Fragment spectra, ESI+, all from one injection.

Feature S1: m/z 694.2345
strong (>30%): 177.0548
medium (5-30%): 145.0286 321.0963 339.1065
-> Likely formula C32H36O16 ([M+NH4]+, ion C32H40NO16+). Estimated probability 0.93. Elutes at 2.8 min.
Assigned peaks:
339.1065 = C16H19O8+
321.0963 = C16H17O7+
177.0548 = C10H9O3+
145.0286 = C9H5O2+

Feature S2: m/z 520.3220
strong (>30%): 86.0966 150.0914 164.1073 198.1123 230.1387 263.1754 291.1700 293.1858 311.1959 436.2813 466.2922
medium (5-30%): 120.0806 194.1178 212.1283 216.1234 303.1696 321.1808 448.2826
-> Composition C24H46N3O9+; not identified further. Another ion of the same compound would help confirm this. Estimated probability 0.92. Elutes at 2.8 min.
Assigned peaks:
466.2922 = C24H40N3O6+ (3 H2O lost)
448.2826 = C24H38N3O5+ (H8O4 lost)
436.2813 = C23H38N3O5+ (CH8O4 lost)
311.1959 = C16H27N2O4+
263.1754 = C15H23N2O2+
230.1387 = C11H20NO4+
216.1234 = C10H18NO4+
212.1283 = C11H18NO3+
198.1123 = C10H16NO3+
194.1178 = C11H16NO2+
164.1073 = C10H14NO+
150.0914 = C9H12NO+
120.0806 = C8H10N+
86.0966 = C5H12N+

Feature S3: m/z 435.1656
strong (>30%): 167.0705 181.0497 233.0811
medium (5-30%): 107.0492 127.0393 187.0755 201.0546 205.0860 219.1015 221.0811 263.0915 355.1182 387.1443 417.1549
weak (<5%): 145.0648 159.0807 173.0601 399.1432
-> Likely formula C22H26O9 ([M+H]+, ion C22H27O9+). Class: Furanoid lignans. Estimated probability 0.98. Elutes at 2.9 min.
Candidates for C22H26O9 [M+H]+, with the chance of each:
Ciwujiatone, COc1cc(C(=O)C2COC(c3cc(OC)c(O)c(OC)c3)C2CO)cc(OC)c1O (0.45)
COc1cc(C2OCC3C2COC3(O)c2cc(OC)c(O)c(OC)c2)cc(OC)c1O (in silico) (0.03)
not listed (0.52)
Assigned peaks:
417.1549 = C22H25O8+ (H2O lost)
399.1432 = C22H23O7+ (2 H2O lost)
387.1443 = C21H23O7+ (CH4O2 lost)
355.1182 = C20H19O6+ (C2H8O3 lost)
263.0915 = C14H15O5+
233.0811 = C13H13O4+
221.0811 = C12H13O4+
219.1015 = C13H15O3+
205.0860 = C12H13O3+
201.0546 = C12H9O3+
187.0755 = C12H11O2+
181.0497 = C9H9O4+
173.0601 = C11H9O2+
167.0705 = C9H11O3+
159.0807 = C11H11O+
145.0648 = C10H9O+
127.0393 = C6H7O3+
107.0492 = C7H7O+

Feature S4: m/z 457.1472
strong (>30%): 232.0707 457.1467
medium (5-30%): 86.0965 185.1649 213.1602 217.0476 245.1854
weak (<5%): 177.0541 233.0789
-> Unassigned. Elutes at 3.0 min.

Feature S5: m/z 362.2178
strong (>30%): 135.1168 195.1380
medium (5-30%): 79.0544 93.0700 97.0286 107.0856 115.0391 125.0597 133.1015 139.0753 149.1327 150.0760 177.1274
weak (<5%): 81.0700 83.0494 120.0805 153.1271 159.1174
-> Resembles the [M+NH4]+ spectrum of 2-[2-[(Z)-pent-2-enyl]-3-[3,4,5-trihydroxy-6-(hydroxymethyl)oxan-2-yl]oxycyclopentyl]acetic acid (CCC=CCC1C(CC(=O)O)CCC1OC1OC(CO)C(O)C(O)C1O, m/z 392.2279); the precursor differs by -CH2O. So [M+NH4]+ of C17H28O7. The link is tentative. Elutes at 3.1 min.
Assigned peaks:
195.1380 = C12H19O2+
177.1274 = C12H17O+
159.1174 = C12H15+
153.1271 = C10H17O+
149.1327 = C11H17+
139.0753 = C8H11O2+
135.1168 = C10H15+
133.1015 = C10H13+
125.0597 = C7H9O2+
115.0391 = C5H7O3+
107.0856 = C8H11+
97.0286 = C5H5O2+
93.0700 = C7H9+
83.0494 = C5H7O+
81.0700 = C6H9+
79.0544 = C6H7+

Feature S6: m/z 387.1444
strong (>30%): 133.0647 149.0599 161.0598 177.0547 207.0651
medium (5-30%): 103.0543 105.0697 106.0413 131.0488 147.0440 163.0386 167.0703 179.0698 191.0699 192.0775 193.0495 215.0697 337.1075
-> Composition C21H23O7+; not identified further. Estimated probability 1.00. Elutes at 3.1 min.
Assigned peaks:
337.1075 = C20H17O5+ (CH6O2 lost)
215.0697 = C13H11O3+
207.0651 = C11H11O4+
193.0495 = C10H9O4+
192.0775 = C11H12O3+•
191.0699 = C11H11O3+
179.0698 = C10H11O3+
177.0547 = C10H9O3+
167.0703 = C9H11O3+
163.0386 = C9H7O3+
161.0598 = C10H9O2+
149.0599 = C9H9O2+
147.0440 = C9H7O2+
133.0647 = C9H9O+
131.0488 = C9H7O+
105.0697 = C8H9+
103.0543 = C8H7+

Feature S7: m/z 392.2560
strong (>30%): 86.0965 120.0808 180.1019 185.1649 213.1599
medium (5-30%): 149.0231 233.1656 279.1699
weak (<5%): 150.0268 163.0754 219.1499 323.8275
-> Likely formula C21H33N3O4 ([M+H]+, ion C21H34N3O4+). Estimated probability 1.00. Elutes at 3.2 min.
Assigned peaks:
279.1699 = C15H23N2O3+
233.1656 = C14H21N2O+
213.1599 = C11H21N2O2+
185.1649 = C10H21N2O+
180.1019 = C10H14NO2+
149.0231 = C8H5O3+
120.0808 = C8H10N+
86.0965 = C5H12N+

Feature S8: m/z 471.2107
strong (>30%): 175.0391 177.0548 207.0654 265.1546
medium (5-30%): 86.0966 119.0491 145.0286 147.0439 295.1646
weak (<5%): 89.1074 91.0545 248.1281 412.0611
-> Likely formula C25H30N2O7 ([M+H]+, ion C25H31N2O7+). Estimated probability 1.00. Elutes at 3.2 min.
Candidates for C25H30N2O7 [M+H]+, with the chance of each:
COc1cc(C=CC(=O)NCCCCNC(=O)C=Cc2cc(OC)c(O)c(OC)c2)ccc1O (in silico) (0.16)
COc1cc(C=CC(=O)N(CCCCN)C(=O)C=Cc2cc(OC)c(O)c(OC)c2)ccc1O (in silico) (0.03)
not listed (0.81)
Assigned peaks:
295.1646 = C15H23N2O4+
265.1546 = C14H21N2O3+
248.1281 = C14H18NO3+
207.0654 = C11H11O4+
177.0548 = C10H9O3+
175.0391 = C10H7O3+
147.0439 = C9H7O2+
145.0286 = C9H5O2+
119.0491 = C8H7O+
86.0966 = C5H12N+

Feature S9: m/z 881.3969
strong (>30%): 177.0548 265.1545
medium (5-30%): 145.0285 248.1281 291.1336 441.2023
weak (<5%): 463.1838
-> Composition C48H57N4O12+; not identified further. Class: Cinnamic acids and derivatives. Estimated probability 0.97. Elutes at 3.2 min.
Candidates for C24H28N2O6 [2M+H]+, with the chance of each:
Diferuloyl putrescine, COc1cc(C=CC(=O)NCCCCNC(=O)C=Cc2ccc(O)c(OC)c2)ccc1O (0.30)
not listed (0.70)
Assigned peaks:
441.2023 = C24H29N2O6+
291.1336 = C15H19N2O4+
265.1545 = C14H21N2O3+
248.1281 = C14H18NO3+
177.0548 = C10H9O3+
145.0285 = C9H5O2+

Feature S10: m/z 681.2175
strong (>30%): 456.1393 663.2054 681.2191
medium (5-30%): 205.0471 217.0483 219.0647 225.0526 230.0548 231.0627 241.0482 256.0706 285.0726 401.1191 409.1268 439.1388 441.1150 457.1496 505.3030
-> Likely formula C33H38O14 ([M+Na]+, ion C33H38NaO14+). Estimated probability 0.97. Elutes at 3.3 min.
Assigned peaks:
681.2191 = precursor
663.2054 = C33H36NaO13+ (H2O lost)
457.1496 = C24H25O9+
441.1150 = C21H22NaO9+
439.1388 = C24H23O8+
401.1191 = C19H22NaO8+
285.0726 = C14H14NaO5+
256.0706 = C13H13NaO4+•
241.0482 = C12H10NaO4+
231.0627 = C11H12NaO4+
230.0548 = C11H11NaO4+•
225.0526 = C12H10NaO3+
219.0647 = C12H11O4+
217.0483 = C10H10NaO4+
205.0471 = C9H10NaO4+

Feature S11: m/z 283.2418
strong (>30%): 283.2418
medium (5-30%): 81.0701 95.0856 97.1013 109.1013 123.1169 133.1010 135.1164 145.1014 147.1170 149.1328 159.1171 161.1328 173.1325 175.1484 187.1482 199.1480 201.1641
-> Composition C21H31+; not identified further. Estimated probability 0.95. Elutes at 3.4 min.
Candidates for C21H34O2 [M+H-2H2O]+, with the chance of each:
C=CC1CCC2C3C(O)CC4CC(O)CCC4(C)C3CCC12C (0.16)
C=CC1CCC2C3CCC4CC(O)CCC4(C)C3CC(O)C12C (0.09)
not listed (0.75)
Assigned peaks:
283.2418 = precursor
201.1641 = C15H21+ (C6H10 lost)
199.1480 = C15H19+ (C6H12 lost)
187.1482 = C14H19+ (C7H12 lost)
175.1484 = C13H19+
173.1325 = C13H17+
161.1328 = C12H17+
159.1171 = C12H15+
149.1328 = C11H17+
147.1170 = C11H15+
145.1014 = C11H13+
135.1164 = C10H15+
133.1010 = C10H13+
123.1169 = C9H15+
109.1013 = C8H13+
97.1013 = C7H13+
95.0856 = C7H11+
81.0701 = C6H9+

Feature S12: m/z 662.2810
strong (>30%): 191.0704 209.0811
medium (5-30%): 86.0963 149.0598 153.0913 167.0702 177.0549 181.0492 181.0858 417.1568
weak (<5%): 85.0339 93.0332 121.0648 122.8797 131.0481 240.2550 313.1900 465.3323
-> Likely formula C33H40O13 ([M+NH4]+, ion C33H44NO13+). Estimated probability 0.96. Elutes at 3.5 min.
Assigned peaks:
209.0811 = C11H13O4+
191.0704 = C11H11O3+
181.0858 = C10H13O3+
181.0492 = C9H9O4+
177.0549 = C10H9O3+
167.0702 = C9H11O3+
153.0913 = C9H13O2+
149.0598 = C9H9O2+
121.0648 = C8H9O+
93.0332 = C6H5O+

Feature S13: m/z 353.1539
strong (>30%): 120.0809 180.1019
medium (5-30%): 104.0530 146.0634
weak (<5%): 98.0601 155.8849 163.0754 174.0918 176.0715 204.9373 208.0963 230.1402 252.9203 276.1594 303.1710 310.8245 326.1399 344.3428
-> Likely formula C17H24N2O4S ([M+H]+, ion C17H25N2O4S+). Estimated probability 0.95. Elutes at 3.5 min.
Candidates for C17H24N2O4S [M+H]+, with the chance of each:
COC(=O)C(Cc1ccccc1)NC(=O)C(CCSC)NC(C)=O (in silico) (0.23)
not listed (0.77)
Assigned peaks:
180.1019 = C10H14NO2+
146.0634 = C6H12NOS+
120.0809 = C8H10N+
104.0530 = C4H10NS+
98.0601 = C5H8NO+

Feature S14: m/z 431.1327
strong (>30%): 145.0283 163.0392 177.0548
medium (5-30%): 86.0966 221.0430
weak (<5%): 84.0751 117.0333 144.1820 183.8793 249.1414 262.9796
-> Likely formula C22H22O9 ([M+H]+, ion C22H23O9+). Estimated probability 0.95. Elutes at 3.5 min.
Candidates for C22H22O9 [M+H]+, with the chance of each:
COc1cc(C=CC(=O)OCC(CO)OC(=O)C=Cc2ccc(O)c(O)c2)ccc1O (0.25)
COc1cc(C=CC(=O)OCC(O)COC(=O)C=Cc2ccc(O)c(O)c2)ccc1O (in silico) (0.09)
not listed (0.66)
Assigned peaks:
177.0548 = C10H9O3+
163.0392 = C9H7O3+
145.0283 = C9H5O2+

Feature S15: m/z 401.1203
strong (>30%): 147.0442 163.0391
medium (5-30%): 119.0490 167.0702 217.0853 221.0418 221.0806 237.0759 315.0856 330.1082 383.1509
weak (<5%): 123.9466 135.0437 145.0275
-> Likely formula C21H20O8 ([M+H]+, ion C21H21O8+). Estimated probability 0.96. Elutes at 3.5 min.
Assigned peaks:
330.1082 = C18H18O6+•
315.0856 = C17H15O6+ (C4H6O2 lost)
237.0759 = C12H13O5+
221.0806 = C12H13O4+
217.0853 = C13H13O3+
167.0702 = C9H11O3+
163.0391 = C9H7O3+
147.0442 = C9H7O2+
145.0275 = C9H5O2+
119.0490 = C8H7O+

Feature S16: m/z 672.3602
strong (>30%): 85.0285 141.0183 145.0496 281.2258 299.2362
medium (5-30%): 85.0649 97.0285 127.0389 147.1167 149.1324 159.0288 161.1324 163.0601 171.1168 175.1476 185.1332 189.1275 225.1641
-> Likely formula C33H50O13 ([M+NH4]+, ion C33H54NO13+). Estimated probability 0.90. Elutes at 3.6 min.
Assigned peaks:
299.2362 = C21H31O+
281.2258 = C21H29+
225.1641 = C17H21+
189.1275 = C13H17O+
185.1332 = C14H17+
175.1476 = C13H19+
171.1168 = C13H15+
163.0601 = C6H11O5+
161.1324 = C12H17+
159.0288 = C6H7O5+
149.1324 = C11H17+
147.1167 = C11H15+
145.0496 = C6H9O4+
141.0183 = C6H5O4+
127.0389 = C6H7O3+
97.0285 = C5H5O2+
85.0649 = C5H9O+
85.0285 = C4H5O2+

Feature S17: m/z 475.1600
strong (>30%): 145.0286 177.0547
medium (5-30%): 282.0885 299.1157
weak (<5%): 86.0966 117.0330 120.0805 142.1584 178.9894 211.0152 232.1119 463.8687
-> Not annotated. Elutes at 3.7 min.

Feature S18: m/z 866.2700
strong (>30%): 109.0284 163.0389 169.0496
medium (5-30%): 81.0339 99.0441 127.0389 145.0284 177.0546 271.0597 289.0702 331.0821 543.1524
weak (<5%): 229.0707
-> Likely formula C39H44O21 ([M+NH4]+, ion C39H48NO21+). Estimated probability 0.99. Elutes at 3.9 min.
Candidates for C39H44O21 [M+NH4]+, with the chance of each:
COc1cc(C=CC(=O)OC2C(O)C(COC(=O)C=Cc3ccc(O)c(O)c3)OC2(COC(C)=O)OC2OC(COC(C)=O)C(OC(C)=O)C(O)C2OC(C)=O)ccc1O (in silico) (0.09)
COc1cc(C=CC(=O)OCC2OC(COC(C)=O)(OC3OC(COC(C)=O)C(OC(C)=O)C(O)C3OC(C)=O)C(OC(=O)C=Cc3ccc(O)c(O)c3)C2O)ccc1O (in silico) (0.04)
not listed (0.87)
Assigned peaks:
543.1524 = C27H27O12+
331.0821 = C17H15O7+
289.0702 = C15H13O6+
271.0597 = C15H11O5+
177.0546 = C10H9O3+
169.0496 = C8H9O4+
163.0389 = C9H7O3+
145.0284 = C9H5O2+
127.0389 = C6H7O3+
109.0284 = C6H5O2+
99.0441 = C5H7O2+
81.0339 = C5H5O+

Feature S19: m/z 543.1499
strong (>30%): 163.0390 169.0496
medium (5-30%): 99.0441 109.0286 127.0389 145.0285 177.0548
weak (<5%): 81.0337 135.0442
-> Composition C27H27O12+; not identified further. Estimated probability 0.99. Elutes at 3.9 min.
Assigned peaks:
177.0548 = C10H9O3+
169.0496 = C8H9O4+
163.0390 = C9H7O3+
145.0285 = C9H5O2+
135.0442 = C8H7O2+
127.0389 = C6H7O3+
109.0286 = C6H5O2+
99.0441 = C5H7O2+
81.0337 = C5H5O+

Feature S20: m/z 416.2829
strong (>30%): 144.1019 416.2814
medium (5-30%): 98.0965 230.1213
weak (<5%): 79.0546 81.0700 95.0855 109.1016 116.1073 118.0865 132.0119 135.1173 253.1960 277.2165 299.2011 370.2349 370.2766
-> Level 4: C22H41NO4S | [M+H]+. Elutes at 4.0 min.
Assigned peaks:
416.2814 = precursor
370.2766 = C21H40NO2S+ (CH2O2 lost)
277.2165 = C18H29O2+
230.1213 = C11H20NO2S+
144.1019 = C7H14NO2+
116.1073 = C6H14NO+
109.1016 = C8H13+
98.0965 = C6H12N+
95.0855 = C7H11+
81.0700 = C6H9+

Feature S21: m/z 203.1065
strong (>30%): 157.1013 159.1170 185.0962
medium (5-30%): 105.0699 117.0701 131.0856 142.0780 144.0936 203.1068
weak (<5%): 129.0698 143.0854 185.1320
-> Composition C13H15O2+; not identified further. Estimated probability 1.00. Elutes at 4.0 min.
Assigned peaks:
203.1068 = precursor
185.0962 = C13H13O+ (H2O lost)
159.1170 = C12H15+ (CO2 lost)
157.1013 = C12H13+ (CH2O2 lost)
144.0936 = C11H12+•
143.0854 = C11H11+ (C2H4O2 lost)
131.0856 = C10H11+ (C3H4O2 lost)
117.0701 = C9H9+ (C4H6O2 lost)
105.0699 = C8H9+ (C5H6O2 lost)

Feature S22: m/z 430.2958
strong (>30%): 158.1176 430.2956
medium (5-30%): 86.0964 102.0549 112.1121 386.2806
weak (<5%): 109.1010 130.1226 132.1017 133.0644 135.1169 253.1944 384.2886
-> Likely formula C26H39NO4 ([M+H]+, ion C26H40NO4+). Estimated probability 0.71. Elutes at 4.0 min.
Assigned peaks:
430.2956 = precursor
386.2806 = C25H38O3+•
158.1176 = C8H16NO2+
132.1017 = C6H14NO2+
130.1226 = C7H16NO+
112.1121 = C7H14N+
109.1010 = C8H13+
102.0549 = C4H8NO2+
86.0964 = C5H12N+

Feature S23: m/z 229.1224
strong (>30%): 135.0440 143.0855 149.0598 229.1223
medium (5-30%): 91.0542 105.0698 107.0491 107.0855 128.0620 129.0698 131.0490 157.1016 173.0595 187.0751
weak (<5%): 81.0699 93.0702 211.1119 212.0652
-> Composition C15H17O2+; not identified further. Estimated probability 0.99. Elutes at 4.1 min.
Assigned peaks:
229.1223 = precursor
187.0751 = C12H11O2+ (C3H6 lost)
173.0595 = C11H9O2+ (C4H8 lost)
157.1016 = C12H13+ (C3H4O2 lost)
149.0598 = C9H9O2+ (C6H8 lost)
143.0855 = C11H11+ (C4H6O2 lost)
135.0440 = C8H7O2+ (C7H10 lost)
131.0490 = C9H7O+ (C6H10O lost)
129.0698 = C10H9+
107.0855 = C8H11+
107.0491 = C7H7O+
105.0698 = C8H9+
93.0702 = C7H9+
91.0542 = C7H7+

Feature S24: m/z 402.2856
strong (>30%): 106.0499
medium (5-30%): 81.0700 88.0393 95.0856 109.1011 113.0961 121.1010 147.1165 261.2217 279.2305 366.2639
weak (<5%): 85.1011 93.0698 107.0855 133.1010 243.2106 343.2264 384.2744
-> Likely formula C21H39NO6 ([M+H]+, ion C21H40NO6+). Estimated probability 0.96. Elutes at 4.1 min.
Assigned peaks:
384.2744 = C21H38NO5+ (H2O lost)
366.2639 = C21H36NO4+ (2 H2O lost)
279.2305 = C18H31O2+
261.2217 = C18H29O+
147.1165 = C11H15+
133.1010 = C10H13+
121.1010 = C9H13+
113.0961 = C7H13O+
109.1011 = C8H13+
107.0855 = C8H11+
106.0499 = C3H8NO3+
95.0856 = C7H11+
88.0393 = C3H6NO2+
85.1011 = C6H13+
81.0700 = C6H9+

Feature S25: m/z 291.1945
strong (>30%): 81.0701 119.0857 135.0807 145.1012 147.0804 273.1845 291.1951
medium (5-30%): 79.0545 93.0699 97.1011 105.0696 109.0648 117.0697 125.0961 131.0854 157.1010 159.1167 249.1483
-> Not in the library, but it fragments like FA 18:4;O offset by -2.0157 = -H2. That gives C18H26O3 ([M+H]+). The formula is firmer than the structure. Elutes at 4.2 min.
Assigned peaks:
291.1951 = precursor
273.1845 = C18H25O2+ (H2O lost)
159.1167 = C12H15+
157.1010 = C12H13+
147.0804 = C10H11O+
145.1012 = C11H13+
135.0807 = C9H11O+
131.0854 = C10H11+
125.0961 = C8H13O+
119.0857 = C9H11+
117.0697 = C9H9+
109.0648 = C7H9O+
105.0696 = C8H9+
97.1011 = C7H13+
93.0699 = C7H9+
81.0701 = C6H9+
79.0545 = C6H7+

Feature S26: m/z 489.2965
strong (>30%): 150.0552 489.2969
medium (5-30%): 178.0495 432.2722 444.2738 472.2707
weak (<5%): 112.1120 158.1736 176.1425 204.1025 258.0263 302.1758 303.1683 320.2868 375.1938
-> Composition C27H41N2O6+; not identified further. Estimated probability 0.94. Elutes at 4.3 min.
Assigned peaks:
489.2969 = precursor
472.2707 = C27H38NO6+ (NH3 lost)
444.2738 = C26H38NO5+ (CH3NO lost)
432.2722 = C25H38NO5+ (C2H3NO lost)
375.1938 = C25H27O3+
302.1758 = C18H24NO3+
204.1025 = C12H14NO2+
178.0495 = C9H8NO3+
176.1425 = C12H18N+
150.0552 = C8H8NO2+
112.1120 = C7H14N+

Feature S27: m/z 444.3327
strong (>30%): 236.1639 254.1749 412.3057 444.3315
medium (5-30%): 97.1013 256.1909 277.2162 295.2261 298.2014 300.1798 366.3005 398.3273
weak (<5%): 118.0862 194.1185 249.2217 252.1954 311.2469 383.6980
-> Likely formula C24H45NO6 ([M+H]+, ion C24H46NO6+). Estimated probability 0.74. Elutes at 4.3 min.
Assigned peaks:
444.3315 = precursor
412.3057 = C23H42NO5+ (CH4O lost)
398.3273 = C23H44NO4+ (CH2O2 lost)
366.3005 = C22H40NO3+ (C2H6O3 lost)
300.1798 = C15H26NO5+
298.2014 = C16H28NO4+
295.2261 = C18H31O3+
256.1909 = C14H26NO3+
254.1749 = C14H24NO3+
252.1954 = C15H26NO2+
249.2217 = C17H29O+
236.1639 = C14H22NO2+
194.1185 = C11H16NO2+
118.0862 = C5H12NO2+
97.1013 = C7H13+

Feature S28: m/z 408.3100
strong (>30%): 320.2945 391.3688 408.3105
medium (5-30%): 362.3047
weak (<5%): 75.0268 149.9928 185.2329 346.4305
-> Composition C24H42NO4+; not identified further. Estimated probability 0.97. Elutes at 4.3 min.
Candidates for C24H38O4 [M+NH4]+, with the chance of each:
Diisooctyl phthalate, CC(C)CCCCCOC(=O)c1ccccc1C(=O)OCCCCCC(C)C (0.18)
Dioctyl Phthalate, CCCCCCCCOC(=O)c1ccccc1C(=O)OCCCCCCCC (0.04)
not listed (0.78)
Assigned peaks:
408.3105 = precursor
362.3047 = C23H40NO2+ (CH2O2 lost)
320.2945 = C21H38NO+ (C3H4O3 lost)

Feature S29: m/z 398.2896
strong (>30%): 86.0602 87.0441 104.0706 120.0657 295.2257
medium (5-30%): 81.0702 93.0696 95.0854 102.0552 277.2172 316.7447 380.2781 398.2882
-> Likely formula C22H39NO5 ([M+H]+, ion C22H40NO5+). Estimated probability 0.81. Elutes at 4.3 min.
Assigned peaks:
398.2882 = precursor
380.2781 = C22H38NO4+ (H2O lost)
295.2257 = C18H31O3+
277.2172 = C18H29O2+
120.0657 = C4H10NO3+
104.0706 = C4H10NO2+
102.0552 = C4H8NO2+
95.0854 = C7H11+
93.0696 = C7H9+
87.0441 = C4H7O2+
86.0602 = C4H8NO+
81.0702 = C6H9+

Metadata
Organism: Zea mays, Bacillus subtilis
Instrument: Q-Exactive
Study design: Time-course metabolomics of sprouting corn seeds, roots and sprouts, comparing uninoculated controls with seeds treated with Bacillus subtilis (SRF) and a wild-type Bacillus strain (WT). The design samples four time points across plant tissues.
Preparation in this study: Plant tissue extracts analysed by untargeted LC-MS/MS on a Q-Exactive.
Time: time point T1
Material: seed
Study: Corn Time Laps II
